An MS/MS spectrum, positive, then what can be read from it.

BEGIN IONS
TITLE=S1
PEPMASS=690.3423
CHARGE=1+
56.0499 7 C3H6N+
70.0654 100 C4H8N+
72.0810 18 C4H10N+
84.0446 7 C4H6NO+
84.0809 7 C5H10N+
86.0965 33 C5H12N+
87.0442 8 C4H7O2+
89.0598 35 C4H9O2+
91.8879 5
99.0441 8 C5H7O2+
104.0530 11
110.0714 11 C5H8N3+
120.0809 16 C8H10N+
133.0862 21 C6H13O3+
155.0704 7 C8H11O3+
183.1496 6 C10H19N2O+
226.1179 5
229.1548 7 C11H21N2O3+
END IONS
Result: Likely formula C30H49N7O10 ([M+Na]+, ion C30H49N7NaO10+). This ion alone may not settle the call. RT 166 s.

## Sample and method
Organisms in the study include: Bacteroides vulgatus ATCC 8482, Bacteroides uniformis, Bacteroides salanitronis DSM 18170, Bacteroides massiliensis
Instrument: Q Exactive
Preparation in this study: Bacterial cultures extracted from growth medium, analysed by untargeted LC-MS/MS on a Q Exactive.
Strain: Lactobacillus johnsonii
Project: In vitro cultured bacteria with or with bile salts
Tags: Bile acids, Mono-culture
